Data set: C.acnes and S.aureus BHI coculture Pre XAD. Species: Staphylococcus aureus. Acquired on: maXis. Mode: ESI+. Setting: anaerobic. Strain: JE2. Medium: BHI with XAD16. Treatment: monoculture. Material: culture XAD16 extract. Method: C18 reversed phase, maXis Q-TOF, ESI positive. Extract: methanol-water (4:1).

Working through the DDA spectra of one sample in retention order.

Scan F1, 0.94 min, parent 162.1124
98.0608 44 C5H8NO+ (C2H8O2 lost)
102.0917 999 C5H12NO+ (C2H4O2 lost)
103.0401 438
104.0399 63
110.0722 138
113.0859 49
162.1128 823 precursor
The ion is C7H16NO3+. Likely class: Organonitrogen compounds.

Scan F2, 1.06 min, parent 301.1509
100.0775 68
101.0721 91
110.0732 197
112.0872 94 C5H10N3+
115.0854 174
127.0871 999 C6H11N2O+
128.0680 82
128.0928 80
129.1003 135
130.0489 328
136.0762 64 C8H10NO+
141.0705 64
147.0753 527
154.0614 84 C6H8N3O2+
155.0829 295
156.0806 128 C11H10N+
181.0980 175 C9H13N2O2+
185.1004 166
186.1219 74
187.0737 67
195.0752 71
197.0993 81
202.1026 72
213.0896 67
214.1257 121
215.1312 67
223.1181 100 C10H15N4O2+ (C2H6O3 lost)
226.1172 71
227.1011 198
228.0951 90
240.1373 119
244.1294 710 C10H18N3O4+ (C2H3NO lost)
245.1341 114
249.0992 94 C11H13N4O3+ (CH8O2 lost)
286.1505 72
301.1551 72
C12H21N4O5+; most likely C12H20N4O5 as [M+H]+. No structure assigned. Likely class: Polypeptides.
Possible structures for C12H20N4O5 [M+H]+ (probability): Gly-Pro-Gln, NCC(=O)N1CCCC1C(=O)NC(CCC(N)=O)C(=O)O (0.49) | something else (0.51)

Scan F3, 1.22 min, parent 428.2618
127.0856 209
128.0700 95 C6H10NO2+
140.0825 89 C6H10N3O+
143.0799 105
145.0968 99 C6H13N2O2+
147.0761 145 C5H11N2O3+
152.0339 72 C7H6NO3+
155.0823 174 C7H11N2O2+
158.0920 105 C6H12N3O2+
169.0609 63 C7H9N2O3+
171.0759 303 C7H11N2O3+
175.1192 217 C6H15N4O2+
186.0845 56
188.1055 65 C10H12N4+•
197.0958 53
213.1272 58
215.1134 135 C8H15N4O3+
227.1013 60
230.1473 62
242.1139 110 C10H16N3O4+
242.1512 157
244.1300 224 C10H18N3O4+
255.1454 630 C11H19N4O3+
256.1449 83 C15H18N3O+
266.1151 84
270.1469 73
272.1695 64
287.1711 62 C12H23N4O4+
295.1368 55
299.1724 57 C13H23N4O4+
312.1657 377 C13H22N5O4+
313.1711 71
329.1890 65
411.2380 123
412.1868 54
428.2611 999 precursor
C18H34N7O5+; most likely C18H33N7O5 as [M+H]+. No structure assigned. Likely class: Polypeptides.

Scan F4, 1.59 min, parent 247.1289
95.0631 66
100.0744 36
102.0556 129 C4H8NO2+
110.0728 536
112.0875 91
116.0707 86 C5H10NO2+
118.0866 213 C5H12NO2+
120.0809 82 C8H10N+
124.1122 36
129.1018 134 C6H13N2O+
136.0755 126 C8H10NO+
139.0877 63
141.1015 42 C7H13N2O+
143.1164 37
144.0681 47
151.0830 58
155.1171 58 C8H15N2O+ (C2H4O4 lost)
156.0770 90
156.1175 38
162.1016 44
176.1223 71
183.1134 999 C9H15N2O2+ (CH2O2 + H2O lost)
184.1152 111
185.1019 37
186.0917 40
187.1062 46
190.0975 42
191.1363 36
207.1174 49
209.0947 36
229.1168 150
229.1530 50
230.1205 84
231.1256 204
232.1214 59
235.1192 40
C10H19N2O5+; most likely C10H18N2O5 as [M+H]+. No structure assigned. Likely class: Carboxylic acids and derivatives.
Possible structures for C10H18N2O5 [M+H]+ (probability): H-glu-val-oh, CC(C)C(NC(=O)C(N)CCC(=O)O)C(=O)O (0.19) | gamma-glutamylvaline, CC(C)C(NC(=O)CCC(N)C(=O)O)C(=O)O (0.03) | something else (0.78)

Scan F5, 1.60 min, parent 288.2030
110.0711 999 C5H8N3+
112.0885 249
115.0864 230 C5H11N2O+
116.0708 222 C5H10NO2+
120.0777 157
127.0851 158
129.1018 549 C6H13N2O+
130.0483 184
130.0886 147
136.0747 233
140.0807 135
141.0691 145
142.0838 161
157.1123 258
158.0945 155
162.1021 219 C9H12N3+
166.1226 126 C10H16NO+
175.1184 860 C6H15N4O2+
176.1184 143 C10H14N3+
185.1029 247 C7H13N4O2+
186.1272 130
187.1074 410 C8H15N2O3+
189.0867 136
195.0872 154
197.1044 128 C10H15NO3+•
207.1275 200
209.0938 226
211.1183 168 C9H15N4O2+ (C3H11NO lost)
225.1704 205 C11H21N4O+ (CH5NO2 lost)
228.1729 207
249.1466 141
266.1673 141
271.1745 228
285.2007 153
286.1444 130
288.2026 198 precursor
C12H26N5O3+; most likely C12H25N5O3 as [M+H]+. No structure assigned. Likely class: Carboxylic acids and derivatives.

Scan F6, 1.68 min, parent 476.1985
102.0551 34
116.0386 21
116.0724 25
127.0880 29
133.0621 83
142.0848 82
155.0799 36
166.0593 23
169.0950 44
181.0602 88 C8H9N2O3+
187.1070 999 C8H15N2O3+
188.1106 60
197.0918 39
198.0862 25
199.0753 21
209.0526 56
215.1017 135 C9H15N2O4+
226.0794 59
227.0658 315 C9H11N2O5+
228.0694 36
244.0912 155
245.0778 26
245.0985 30
262.1002 32
C18H30N5O10+; most likely C18H29N5O10 as [M+H]+. No structure assigned. Likely class: Polypeptides.
Possible structures for C18H29N5O10 [M+H]+ (probability): CC(C)C(NC(=O)C(N)CC(=O)O)C(=O)NC(CCC(=O)O)C(=O)NC(CC(N)=O)C(=O)O (in silico) (0.19) | something else (0.81)

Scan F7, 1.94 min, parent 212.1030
98.0596 50 C5H8NO+
103.0544 32
110.0718 30
120.0800 72 C8H10N+ (CH4N2O3 lost)
125.0709 999 C6H9N2O+ (C3H5NO2 lost)
126.0697 49
138.1304 32
153.0662 154 C7H9N2O2+ (C2H5NO lost)
154.0721 41
155.0796 22
166.0956 35
166.1207 20
183.1512 45
184.1021 24
195.0772 519 C9H11N2O3+ (NH3 lost)
196.0766 59
C9H14N3O3+; most likely C9H13N3O3 as [M+H]+. No structure assigned. Likely class: Carboxylic acids and derivatives.
Possible structures for C9H13N3O3 [M+H]+ (probability): NC(=O)CC1NC(=O)C2CCCN2C1=O (in silico) (0.06) | 2-amino-3-(4,6-dimethyl-2-oxopyrimidin-1-yl)propanoic acid, Cc1cc(C)n(CC(N)C(=O)O)c(=O)n1 (0.04) | something else (0.90)

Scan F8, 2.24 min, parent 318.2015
103.0572 49
110.0733 83
120.0785 67
128.0742 42
128.1053 87
129.0656 74 C5H9N2O2+
129.1039 93
143.1179 149 C7H15N2O+
155.0864 52 C12H11+
156.0775 39
158.0983 51
159.0222 34
160.0745 46
171.0767 34
173.0992 35
173.1284 999 C8H17N2O2+
175.1199 41
176.1165 36
182.0991 33
185.1281 38
185.1649 425 C10H21N2O+
186.1732 40
197.1239 36
201.1227 134 C9H17N2O3+
203.1037 41 C8H15N2O4+
211.1531 43
215.1389 257 C10H19N2O3+
216.1363 108
219.1336 62 C9H19N2O4+ (C5H9NO lost)
223.0751 51
231.1360 34
239.1447 44
253.1170 36
259.1345 34
262.1478 62
267.8835 43
C14H28N3O5+; most likely C14H27N3O5 as [M+H]+. No structure assigned.

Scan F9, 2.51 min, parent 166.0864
102.0470 21
103.0545 712 C8H7+ (CH5NO2 lost)
104.0573 62
120.0806 999 C8H10N+ (CH2O2 lost)
121.0843 118
The ion is C9H12NO2+. Likely class: Carboxylic acids and derivatives.

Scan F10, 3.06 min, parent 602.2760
130.0492 97 C5H8NO3+
136.0730 73
143.0812 298 C6H11N2O2+
147.0762 414 C5H11N2O3+
171.0743 999 C5H9N5O2+•
171.1183 84
172.0816 71
181.0993 72
188.1045 309
216.1041 108
240.1315 73
241.1096 94
244.1308 350 C11H14N7+
249.0966 68 C10H17O7+
256.1661 203 C12H22N3O3+
260.1639 330 C16H22NO2+
268.0930 114
270.1874 103 C7H24N7O4+
284.1590 651
285.1668 217
286.1365 68 C7H20N5O7+
301.1489 84 C11H25O9+
302.1732 80 C14H20N7O+
315.1309 76 C12H19N4O6+
325.1176 87 C18H17N2O4+
326.1231 78
341.1861 98 C20H25N2O3+
343.1238 127
399.2008 104
414.2012 144 C22H28N3O5+
428.2113 83
430.2283 655
431.2320 215
456.2122 278
457.2164 116
594.9667 68
C24H40N7O11+; most likely C24H39N7O11 as [M+H]+. No structure assigned. Likely class: Carboxylic acids and derivatives.

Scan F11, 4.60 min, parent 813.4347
183.1517 209
187.0747 61 C12H11O2+
199.1105 61
211.1471 318 C16H19+
212.1509 40
215.1420 66
217.1217 483 C14H17O2+
218.1248 49
228.1737 38
241.1216 37
268.1689 50 C18H22NO+
286.1437 98 C17H20NO3+
294.1852 205 C20H24NO+
300.1605 39
312.1960 886 C20H26NO2+
313.2000 142
318.1708 435
319.1732 68
383.1971 130
387.1935 58
411.2632 36
496.2829 144
498.2628 103
510.2998 77
528.2394 76
528.3094 999
529.3120 279
530.3160 54
569.3359 73
579.3224 78
597.2479 42 C20H37N8O13+
597.3325 606
598.3351 205
599.3395 40
627.3796 52
813.4466 246
C36H61N8O13+; most likely C36H60N8O13 as [M+H]+. No structure assigned.

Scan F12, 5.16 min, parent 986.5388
136.0750 43 C8H10NO+
155.0815 49 C7H11N2O2+
183.1494 80 C10H19N2O+
211.1406 102
217.1360 117
229.1516 114
245.1253 177
252.1320 65
263.1351 125
268.1613 62 C8H22N5O5+
326.1987 66
337.2171 298 C23H29O2+
338.2276 54
342.1890 42 C13H24N7O4+
360.1873 140
365.2155 684
366.2201 106
383.2216 67
399.2038 57
399.2322 47
480.2758 999
481.2785 292
482.2864 110
604.3021 46
609.3187 106
609.3440 106
610.3305 47
627.3154 71
724.4026 261
724.4915 101
725.3920 125
726.3665 47 C43H52NO9+
871.4354 67
871.5144 51
872.4818 41
887.4207 44
C51H72N9O11+; most likely C51H71N9O11 as [M+H]+. No structure assigned. Likely class: Carboxylic acids and derivatives.
Possible structures for C51H71N9O11 [M+H]+ (probability): CCC(C)C(NC(=O)C1CCCN1C(=O)CNC(=O)C1CCCN1C(=O)C(Cc1ccccc1)NC(=O)C1CCCN1C(=O)C(Cc1ccc(O)cc1)NC(=O)C(N)C(C)C)C(=O)N1CCCC1C(=O)O (0.52) | CC(C)CC(NC(=O)C1CCCN1C(=O)CNC(=O)C1CCCN1C(=O)C(Cc1ccccc1)NC(=O)C1CCCN1C(=O)C(Cc1ccc(O)cc1)NC(=O)C(N)C(C)C)C(=O)N1CCCC1C(=O)O (in silico) (0.03) | something else (0.45)

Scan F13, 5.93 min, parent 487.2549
116.0707 78 C5H10NO2+
120.0797 210
183.1490 67 C10H19N2O+
186.0920 61 C12H12NO+
188.1419 40
195.0387 20
197.1230 26
213.0473 25
227.1773 43
229.1542 999 C11H21N2O3+
230.1593 104
231.1119 204 C13H15N2O2+
233.1184 26
233.1606 50 C9H21N4O3+
261.1592 124 C15H21N2O2+
262.1566 33
341.1189 23
The ion is C25H35N4O6+.

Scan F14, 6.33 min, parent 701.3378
102.0754 117
133.0821 357 C7H11F2+
167.0779 113
177.1231 150 C7H17N2O3+
183.1423 135 C6H17F2N4+
191.1266 147
212.1030 243
212.1178 240 C13H14N3+
213.0979 98 C8H13N4O3+
217.1261 95 C9H15F2N4+
227.0918 121 C12H11N4O+
229.1710 999
230.1115 96
230.1556 196 C12H21FNO2+
245.0715 162
245.1024 245 C12H13N4O2+
245.1411 96
247.1328 106
288.1304 143 C16H16F2N3+
288.1597 104
296.1643 90
314.1457 95 C18H18F2N3+
316.1189 218
316.1346 214
327.1525 111
413.1785 101
440.2230 219
440.2446 210
440.2837 330
473.2866 169
474.2916 97
482.2717 96
534.1968 151 C28H26F2N5O4+
534.2613 318
647.2830 135 C37H35F2N7O2+•
647.3279 115
Formula C37H42F2N8O4 ([M+H]+), rings plus double bonds: 20. No structure assigned.

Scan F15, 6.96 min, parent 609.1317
101.0579 96
102.0690 195
102.0847 135
124.0788 180
129.0890 153
131.0876 227 C7H12FO+
133.0839 999
134.0870 117
146.0882 144
146.1131 150
147.1067 133
153.1068 147 C10H14F+
153.1338 90
168.1129 142 C8H14N3O+
171.1178 87
173.0882 121 C8H11F2N2+
173.1104 178 C8H17N2S+
175.0930 103
175.1147 125
177.1151 444 C6H14FN4O+
177.1350 425
182.1219 117 C5H14F2N5+
187.1284 143 C11H17F2+
190.1415 95
191.1338 252
195.1178 103
199.1030 171
202.1236 112
217.1282 85
221.1619 122
231.1457 102
235.1599 134
239.1630 109
280.1410 210
280.1991 91
537.3475 121
Ion C23H23F2N8O8S+; neutral C23H22F2N8O8S, RDBE 16; structure open.

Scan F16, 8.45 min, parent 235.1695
105.0719 50
117.0729 47
123.0455 99
135.0793 47
136.0614 51
141.1048 47
179.1059 917 C11H15O2+ (C4H8 lost)
180.1168 53
193.0919 55
193.1319 44
202.1307 45
219.1314 47
235.1687 999 precursor
C15H23O2+; most likely C15H22O2 as [M+H]+. No structure assigned.
Possible structures for C15H22O2 [M+H]+ (probability): CCc1ccc(C(=O)OC(CC)C(C)C)cc1 (0.11) | butyl 4-tert-butylbenzoate, CCCCOC(=O)c1ccc(C(C)(C)C)cc1 (0.04) | heptyl 2-methylbenzoate, CCCCCCCOC(=O)c1ccccc1C (0.04) | something else (0.81)

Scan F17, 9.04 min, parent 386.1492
165.0699 62 C13H9+
166.0770 150 C13H10+•
167.0804 38
179.0837 27
180.0920 31
181.0992 58 C7H18O3P+
184.0746 21
189.0271 22
243.0594 42
256.1257 57
261.0677 162 C14H14O3P+
279.0789 75 C14H16O4P+
369.1269 999 C21H22O4P+ (NH3 lost)
370.1284 218
371.1312 38
C21H25NO4P+; most likely C21H21O4P as [M+NH4]+. No structure assigned.
Possible structures for C21H21O4P [M+NH4]+ (probability): Tri-m-Tolyl Phosphate, Cc1cccc(OP(=O)(Oc2cccc(C)c2)Oc2cccc(C)c2)c1 (0.06) | Tris(4-methylphenyl) phosphate, Cc1ccc(OP(=O)(Oc2ccc(C)cc2)Oc2ccc(C)cc2)cc1 (0.04) | something else (0.90)
